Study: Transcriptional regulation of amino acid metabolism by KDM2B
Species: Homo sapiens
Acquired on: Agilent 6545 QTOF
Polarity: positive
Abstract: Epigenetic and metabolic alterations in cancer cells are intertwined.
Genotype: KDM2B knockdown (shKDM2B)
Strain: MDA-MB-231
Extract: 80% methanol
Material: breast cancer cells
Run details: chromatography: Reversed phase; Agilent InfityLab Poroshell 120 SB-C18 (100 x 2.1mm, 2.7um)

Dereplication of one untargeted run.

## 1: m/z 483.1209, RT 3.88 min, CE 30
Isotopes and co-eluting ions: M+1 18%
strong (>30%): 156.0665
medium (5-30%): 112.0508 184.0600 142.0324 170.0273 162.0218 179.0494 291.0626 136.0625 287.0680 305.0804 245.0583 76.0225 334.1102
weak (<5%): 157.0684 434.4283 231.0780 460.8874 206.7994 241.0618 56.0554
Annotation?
Ion C16H27N4O9S2+, likely [M+H]+ of C16H26N4O9S2; structure open. Estimated probability 0.96.
Structure candidates for C16H26N4O9S2 [M+H]+, most likely first: CC(NC(CCC(=O)NC(CS)C(=O)NCC(=O)O)C(=O)O)C(=O)NC(CS)C(=O)O (in silico): 0.22 | other: 0.78
Fragment ions: 76.0225: C2H6NS+ | 112.0508: C4H6N3O+ | 142.0324: C6H8NOS+ | 156.0665: C7H10NO3+ | 170.0273: C7H8NO2S+ | 184.0600: C6H8N4O3+• | 305.0804: C11H17N2O6S+

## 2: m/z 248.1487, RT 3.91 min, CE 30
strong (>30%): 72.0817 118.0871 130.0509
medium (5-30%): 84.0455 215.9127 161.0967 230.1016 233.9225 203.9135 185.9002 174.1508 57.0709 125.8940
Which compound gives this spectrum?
Ion C11H22NO5+, likely [M+H]+ of C11H21NO5; structure open. Likely class: Carboxylic acids and derivatives. Estimated probability 0.94.
Structure candidates for C11H21NO5 [M+H]+, most likely first: CC(C)C(NC(=O)C(O)C(C)(C)CO)C(=O)O (in silico): 0.10 | CCCC(NC(=O)C(O)C(C)(C)CO)C(=O)O (in silico): 0.03 | other: 0.87
Fragment ions: 57.0709: C4H9+ | 72.0817: C4H10N+ | 84.0455: C4H6NO+ | 118.0871: C5H12NO2+ | 130.0509: C5H8NO3+

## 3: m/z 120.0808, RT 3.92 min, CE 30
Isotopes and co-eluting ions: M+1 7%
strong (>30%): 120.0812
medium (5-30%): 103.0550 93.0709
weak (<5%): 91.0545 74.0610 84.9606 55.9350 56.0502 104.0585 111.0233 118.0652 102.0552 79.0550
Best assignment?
The ion is C8H10N+. May be an in-source fragment. Estimated probability 1.00.
Fragment ions: 56.0502: C3H6N+ (C5H4 lost) | 91.0545: C7H7+ (CH3N lost) | 93.0709: C7H9+ (HCN lost) | 103.0550: C8H7+ (NH3 lost) | 120.0812: C8H10N+ precursor

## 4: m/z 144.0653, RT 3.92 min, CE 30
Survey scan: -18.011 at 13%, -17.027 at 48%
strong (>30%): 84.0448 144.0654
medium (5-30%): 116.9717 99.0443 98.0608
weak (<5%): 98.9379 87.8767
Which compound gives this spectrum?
The ion is C6H10NO3+. Estimated probability 1.00.
Structure candidates, most likely first: Methyl L-pyroglutamate, COC(=O)C1CCC(O)=N1 as [M+H]+: 0.36 | Glutamic acid gamma methyl ester, COC(=O)CCC(N)C(=O)O as [M+H-H2O]+: 0.05 | methyl glutamate, COC(=O)C(N)CCC(=O)O as [M+H-H2O]+: 0.04 | other: 0.55
Fragment ions: 84.0448: C4H6NO+ (C2H4O2 lost) | 98.0608: C5H8NO+ (CH2O2 lost) | 99.0443: C5H7O2+ (CH3NO lost) | 144.0654: C6H10NO3+ precursor

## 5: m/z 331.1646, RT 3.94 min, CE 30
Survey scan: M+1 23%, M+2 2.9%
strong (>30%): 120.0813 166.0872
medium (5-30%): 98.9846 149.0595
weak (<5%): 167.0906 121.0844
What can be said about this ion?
The ion is C18H23N2O4+. Likely class: Carboxylic acids and derivatives. Estimated probability 1.00.
Fragment ions: 120.0813: C8H10N+ | 149.0595: C9H9O2+ | 166.0872: C9H12NO2+

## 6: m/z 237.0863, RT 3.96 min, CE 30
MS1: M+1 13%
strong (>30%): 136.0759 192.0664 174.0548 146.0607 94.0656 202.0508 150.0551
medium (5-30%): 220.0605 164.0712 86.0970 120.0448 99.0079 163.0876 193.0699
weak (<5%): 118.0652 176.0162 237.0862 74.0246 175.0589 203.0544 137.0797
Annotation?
Level 2: Formylkynurenine | C11H12N2O4 | [M+H]+ | C(=O)Nc1ccccc1C(=O)CC(N)C(=O)O.
Fragment ions: 74.0246: C2H4NO2+ | 94.0656: C6H8N+ | 99.0079: C4H3O3+ | 118.0652: C8H8N+ | 120.0448: C7H6NO+ (piece *c1ccccc1NC=O) | 136.0759: C8H10NO+ | 146.0607: C9H8NO+ (C2H5NO3 lost) | 150.0551: C8H8NO2+ (piece *C(=O)c1ccccc1NC=O) | 163.0876: C9H11N2O+ (C2H2O3 lost) | 164.0712: C9H10NO2+ (piece *CC(=O)c1ccccc1NC=O) | 174.0548: C10H8NO2+ (CH5NO2 lost) | 192.0664: C10H10NO3+ (CH3NO lost) | 202.0508: C11H8NO3+ (H2O + NH3 lost) | 220.0605: C11H10NO4+ (NH3 lost) | 237.0862: C11H13N2O4+ precursor

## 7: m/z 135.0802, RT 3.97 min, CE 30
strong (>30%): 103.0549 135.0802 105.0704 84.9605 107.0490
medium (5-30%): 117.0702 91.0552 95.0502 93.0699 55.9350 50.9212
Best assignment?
The ion is C9H11O+. Estimated probability 1.00.
Fragment ions: 91.0552: C7H7+ (C2H4O lost) | 93.0699: C7H9+ (C2H2O lost) | 95.0502: C6H7O+ (C3H4 lost) | 103.0549: C8H7+ (CH4O lost) | 105.0704: C8H9+ (CH2O lost) | 107.0490: C7H7O+ (C2H4 lost) | 117.0702: C9H9+ (H2O lost) | 135.0802: C9H11O+ precursor

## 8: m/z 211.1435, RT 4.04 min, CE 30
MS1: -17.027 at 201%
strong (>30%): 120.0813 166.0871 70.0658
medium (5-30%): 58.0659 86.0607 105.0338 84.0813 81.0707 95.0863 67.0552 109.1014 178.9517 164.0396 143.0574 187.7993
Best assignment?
The ion is C11H19N2O2+. Estimated probability 1.00.
Fragment ions: 58.0659: C3H8N+ | 67.0552: C5H7+ | 70.0658: C4H8N+ | 81.0707: C6H9+ | 84.0813: C5H10N+ | 86.0607: C4H8NO+ | 95.0863: C7H11+ | 105.0338: C7H5O+ | 109.1014: C8H13+ | 120.0813: C8H10N+ (C3H9NO2 lost) | 166.0871: C9H12NO2+ (C2H7N lost)
